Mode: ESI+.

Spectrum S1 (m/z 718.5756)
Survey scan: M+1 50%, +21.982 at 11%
strong (>30%): 184.0738 [C5H15NO4P+]
weak (<5%): 86.0971 [C5H12N+] 718.5688 [precursor] 96.9632
Result: Lipid PC O-32:1 (C40H80NO7P, [M+H]+); chains and positions are not fixed. Estimated probability 0.98. tR 13.0 min. CE 27.5.

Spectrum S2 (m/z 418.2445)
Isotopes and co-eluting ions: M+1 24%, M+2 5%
strong (>30%): 201.1125 [C10H17O4+] 129.0550 [C6H9O3+]
medium (5-30%): 183.1020 [C10H15O3+] 147.0655 [C6H11O4+] 171.1019 [C9H15O3+] 111.0446 [C6H7O2+] 401.2189 [C20H33O8+] 255.1598 [C14H23O4+] 101.0603 [C5H9O2+]
weak (<5%): 96.9645 89.0605 [C4H9O2+] 329.1599 [C16H25O7+] 55.0550 261.1705 231.1600 133.0863 135.1173 149.1177 123.1173 58.0659 323.0810 189.1127 312.0022 402.2892 96.9618 358.1511 311.1499 348.3626 328.8727 194.1182 52.0779
Result: Composition C20H36NO8+; not identified further. Estimated probability 1.00. tR 13.0 min. CE 27.5.

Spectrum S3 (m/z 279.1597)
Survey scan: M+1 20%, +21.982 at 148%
strong (>30%): 149.0237 [C8H5O3+]
medium (5-30%): 209.0813 [C11H13O4+] 57.0708 [C4H9+] 191.0706 [C11H11O3+] 80.9486 167.0342 [C8H7O4+] 101.0603 [C5H9O2+] 87.0448 [C4H7O2+]
weak (<5%): 71.0864 [C5H11+] 95.0862 [C7H11+] 81.0706 107.0860 164.9209 67.0550 59.0500 93.0705 121.1015 109.1017 279.1579 [precursor] 261.2216 135.1169 90.9774 69.0707 210.0843 83.0862 79.0549 167.1069 192.0739 96.9626 71.0499 135.0808 163.1122
Result: C16H23O4+; most likely C16H22O4 as [M+H]+. No structure assigned. Likely class: Benzene and substituted derivatives. Estimated probability 0.97. tR 13.0 min. CE 27.5.
Possible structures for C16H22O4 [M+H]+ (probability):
- 2-O-pentan-2-yl 1-O-propyl benzene-1,2-dicarboxylate, CCCOC(=O)c1ccccc1C(=O)OC(C)CCC (0.06)
- Dibutyl phthalate, CCCCOC(=O)c1ccccc1C(=O)OCCCC (0.04)
- Diisobutyl phthalate, CC(C)COC(=O)c1ccccc1C(=O)OCC(C)C (0.03)
- other (0.87)

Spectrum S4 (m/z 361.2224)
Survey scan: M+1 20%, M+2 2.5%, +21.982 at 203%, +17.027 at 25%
strong (>30%): 129.0186 [C5H5O4+] 185.0813 [C9H13O4+]
medium (5-30%): 157.0135 [C6H5O5+] 245.1388
weak (<5%): 57.0708 [C4H9+ from *CCCC] 189.0761 139.0029 147.0292 164.9210 68.9976 [C3HO2+] 96.9656 199.0604 96.9621 217.0715
Result: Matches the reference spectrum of Tributyl citrate. Formula C18H32O7, ion [M+H]+, structure CCCCOC(=O)CC(O)(CC(=O)OCCCC)C(=O)OCCCC. Class: Organic acids and derivatives / Carboxylic acids and derivatives. tR 13.0 min. CE 27.5.

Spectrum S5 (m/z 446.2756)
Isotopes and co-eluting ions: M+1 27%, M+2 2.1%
strong (>30%): 129.0550 [C6H9O3+] 147.0654 [C6H11O4+] 211.1333 [C12H19O3+] 229.1439 [C12H21O4+] 201.1127 [C10H17O4+] 111.0445 [C6H7O2+] 83.0863 [C6H11+] 183.1019 [C10H15O3+]
medium (5-30%): 66.0541 101.0603 [C5H9O2+] 283.1904 171.1018 [C9H15O3+] 271.1908 [C15H27O4+] 96.9637 55.0551 [C4H7+] 71.0499 [C4H7O+] 189.1127 [C9H17O4+] 141.0914 [C8H13O2+] 429.2494 [C22H37O8+] 357.1920 [C18H29O7+] 339.1810 193.1229 [C12H17O2+] 101.0966 [C6H13O+] 89.0603 [C4H9O2+] 231.1596 [C12H23O4+] 289.2018 [C15H29O5+] 411.2368 133.0863 [C6H13O3+] 164.9208
weak (<5%): 283.2636 [C18H35O2+] 358.6774 247.1543 [C12H23O5+] 135.1177 95.0859 237.1458 84.0507
Result: C22H40NO8+; most likely C22H36O8 as [M+NH4]+. No structure assigned. Estimated probability 0.92. tR 13.0 min. CE 27.5.
Possible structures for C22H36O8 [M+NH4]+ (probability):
- O=C1CCCCC(=O)OCCCCOC(=O)CCCCC(=O)OCCCCCCO1 (in silico) (0.09)
- CC1(C)COC(=O)CCCCC(=O)OCC(C)(C)COC(=O)CCCCC(=O)OC1 (0.04)
- O=C1CCCCCCC(=O)OCCCCOC(=O)CCCCC(=O)OCCCCO1 (in silico) (0.03)
- other (0.84)

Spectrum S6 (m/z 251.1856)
strong (>30%): 59.0501 [C3H7O+] 98.9848 101.0967 [C6H13O+] 89.0604 [C4H9O2+]
medium (5-30%): 159.0420 117.0915 [C6H13O2+] 153.0702 233.0367 133.0863 [C6H13O3+] 57.0708 [C4H9+] 149.1175 [C7H17O3+] 95.0498 [C6H7O+] 83.0863 [C6H11+] 233.1908 95.0861 [C7H11+] 57.0344 [C3H5O+] 137.0963 [C9H13O+] 109.1017 [C8H13+] 121.1016 [C9H13+] 99.0811 [C6H11O+] 107.0861 [C8H11+] 81.0705 [C6H9+] 69.0706 [C5H9+]
weak (<5%): 149.0965 [C10H13O+] 119.1071 [C6H15O2+] 75.0448 [C3H7O2+] 107.0708 [C4H11O3+] 87.0811 [C5H11O+] 93.0705 [C7H9+] 121.1228 175.0160 96.9632 61.0656 [C3H9O+] 55.0551 [C4H7+] 53.0394 67.0550
Result: C12H27O5+; most likely C12H26O5 as [M+H]+. No structure assigned. Estimated probability 0.97. tR 13.0 min. CE 27.5.

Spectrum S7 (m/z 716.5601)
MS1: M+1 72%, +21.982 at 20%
strong (>30%): 339.2900 [C21H39O3+] 184.0738 [C5H15NO4P+]
medium (5-30%): 81.0706 [C6H9+] 378.2775 [C19H41NO4P+] 95.0862 [C7H11+] 69.0707 [C5H9+] 97.1018 [C7H13+] 135.1171 [C10H15+] 121.1017 [C9H13+] 109.1017 [C8H13+] 83.0863 [C6H11+] 280.3004 [C19H38N+] 325.2744 [C20H37O3+] 96.9651 57.0708 [C4H9+] 353.3052 [C22H41O3+] 67.0550 [C5H7+] 71.0862 [C5H11+] 293.2846 [C20H37O+] 111.1173 [C8H15+] 86.0971 [C5H12N+] 133.0864 85.1018 [C6H13+] 89.0604 93.0705 [C7H9+]
weak (<5%): 265.2533 [C18H33O+] 716.5513 123.1174 [C9H15+] 149.1329 [C11H17+] 97.0655 [C6H9O+] 57.0343 96.9617 247.2419 69.0343 392.2910 356.2219
Result: [M+H]+ of PC O-32:2, C40H78NO7P (rule-based lipid annotation). tR 13.0 min. CE 27.5.

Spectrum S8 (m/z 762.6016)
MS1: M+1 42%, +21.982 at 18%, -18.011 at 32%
strong (>30%): 184.0737 [C5H15NO4P+]
weak (<5%): 86.0971 [C5H12N+] 185.0771 186.0779 60.0817 125.0002
Result: Fragments are those of a phosphatidylcholine. Mass fits PC 34:0, C42H84NO8P, as [M+H]+. tR 13.0 min. CE 27.5.

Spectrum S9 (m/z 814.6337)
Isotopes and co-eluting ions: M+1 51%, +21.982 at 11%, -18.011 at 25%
strong (>30%): 184.0738 [C5H15NO4P+]
medium (5-30%): 86.0971 [C5H12N+]
weak (<5%): 125.0002 185.0773 60.0817
Result: Level 3: PC 38:2 | C46H88NO8P | [M+H]+. tR 13.0 min. CE 27.5.

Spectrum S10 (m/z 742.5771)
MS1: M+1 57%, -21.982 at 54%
strong (>30%): 184.0738 [C5H15NO4P+]
medium (5-30%): 86.0971 [C5H12N+]
weak (<5%): 96.9647 125.0003 146.9819 164.0087 60.0816
Result: Level 3: PC O-34:3 | C42H80NO7P | [M+H]+. Only the total of carbons and double bonds is known. tR 13.1 min. CE 27.5.

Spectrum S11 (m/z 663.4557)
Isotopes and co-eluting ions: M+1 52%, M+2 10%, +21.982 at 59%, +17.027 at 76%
strong (>30%): 495.2672 [C30H40O4P+] 551.3298 [C34H48O4P+]
medium (5-30%): 439.2043 [C26H32O4P+] 555.3246 607.3909 383.1415 [C22H24O4P+] 611.3860
weak (<5%): 57.0708 55.0297 499.2620 96.9649 55.0282 495.2285 551.2860
Result: [M+H]+ of Tris(2,4-di-tert-butylphenyl)phosphate (C42H63O4P); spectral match. CC(C)(C)c1ccc(OP(=O)(Oc2ccc(C(C)(C)C)cc2C(C)(C)C)Oc2ccc(C(C)(C)C)cc2C(C)(C)C)c(C(C)(C)C)c1. tR 13.1 min. CE 27.5.

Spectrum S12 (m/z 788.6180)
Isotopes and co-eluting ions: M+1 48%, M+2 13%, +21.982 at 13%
strong (>30%): 184.0737 [C5H15NO4P+]
medium (5-30%): 86.0971 [C5H12N+]
weak (<5%): 125.0002 60.0817 185.0771
Result: Fragments are those of a phosphatidylcholine. Mass fits PC 36:1, C44H86NO8P, as [M+H]+. tR 13.1 min. CE 27.5.

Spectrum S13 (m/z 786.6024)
strong (>30%): 184.0737 [C5H15NO4P+]
medium (5-30%): 185.0771 86.0971 [C5H12N+]
weak (<5%): 125.0002 60.0817
Result: Composition C44H85NO8P+; not identified further. Likely class: Glycerophospholipids. Estimated probability 1.00. tR 13.1 min. CE 27.5.

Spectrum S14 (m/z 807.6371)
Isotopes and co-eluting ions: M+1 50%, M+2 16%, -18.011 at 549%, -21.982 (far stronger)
strong (>30%): 624.5703 [C40H75NNaO2+]
medium (5-30%): 748.5630 [C42H80NNaO6P+] 146.9821 [C2H5NaO4P+] 86.0971 [C5H12N+]
weak (<5%): 584.5786 743.5950 71.0737 96.9635 807.6359 [precursor] 602.5881 184.0738
Result: Lipid SM 40:2;O2 (C45H89N2O6P, [M+Na]+); chains and positions are not fixed. Estimated probability 0.94. tR 13.1 min. CE 27.5.

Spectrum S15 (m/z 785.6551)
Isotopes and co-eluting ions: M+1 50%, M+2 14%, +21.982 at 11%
strong (>30%): 184.0737 [C5H15NO4P+]
medium (5-30%): 86.0971 [C5H12N+]
weak (<5%): 125.0001 60.0816 104.1075
Result: SM 40:2;O2, C45H89N2O6P, [M+H]+; sphingomyelin by its class-specific fragments. tR 13.1 min. CE 27.5.

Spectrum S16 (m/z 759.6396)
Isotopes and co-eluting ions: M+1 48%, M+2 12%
strong (>30%): 184.0737 [C5H15NO4P+]
medium (5-30%): 86.0971 [C5H12N+]
weak (<5%): 299.0622 91.0580 167.0558 125.0002 300.0624 359.0289 239.0953 60.0816 104.1075 360.0291
Result: sphingomyelin; SM 38:1;O2; C43H87N2O6P; [M+H]+. tR 13.1 min. CE 27.5.

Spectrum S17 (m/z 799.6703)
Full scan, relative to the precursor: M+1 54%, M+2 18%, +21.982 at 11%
strong (>30%): 184.0738 [C5H15NO4P+]
medium (5-30%): 86.0971 [C5H12N+]
weak (<5%): 125.0002 104.1076
Result: Lipid SM 41:2;O2 (C46H91N2O6P, [M+H]+); chains and positions are not fixed. Estimated probability 0.97. tR 13.1 min. CE 27.5.

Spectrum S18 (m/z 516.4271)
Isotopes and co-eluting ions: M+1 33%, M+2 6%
strong (>30%): 355.2850 [C21H39O4+] 127.1122 [C8H15O+] 57.0708 [C4H9+] 327.2535 [C19H35O4+]
medium (5-30%): 145.1227 [C8H17O2+] 158.9644 155.1434 [C10H19O+] 96.9641 90.9773 95.0862 [C7H11+] 109.1017 [C8H13+] 81.0706 [C6H9+] 71.0864 [C5H11+] 226.9523 107.9674 85.1019 [C6H13+] 67.0551 [C5H7+] 137.1328 [C10H17+] 143.0164 175.9549 205.1803 [C11H25O3+]
weak (<5%): 173.1541 59.0501 187.1699 55.0187 73.0291 228.9704 89.0606 123.0811 243.9426 313.2736 243.1231 449.2662 432.2758 104.1074 322.0871
Result: C29H58NO6+; most likely C29H54O6 as [M+NH4]+. No structure assigned. Likely class: Glycerolipids. Estimated probability 0.98. tR 13.1 min. CE 27.5.

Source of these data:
Species: Homo sapiens
MS platform: Thermo Q Exactive Orbitrap
Study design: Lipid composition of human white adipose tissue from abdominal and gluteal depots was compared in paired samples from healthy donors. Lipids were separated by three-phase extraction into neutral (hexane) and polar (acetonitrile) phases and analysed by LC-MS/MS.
Material: adipose tissue
Clinical group: healthy
Extract: acetonitrile phase (polar lipids)
This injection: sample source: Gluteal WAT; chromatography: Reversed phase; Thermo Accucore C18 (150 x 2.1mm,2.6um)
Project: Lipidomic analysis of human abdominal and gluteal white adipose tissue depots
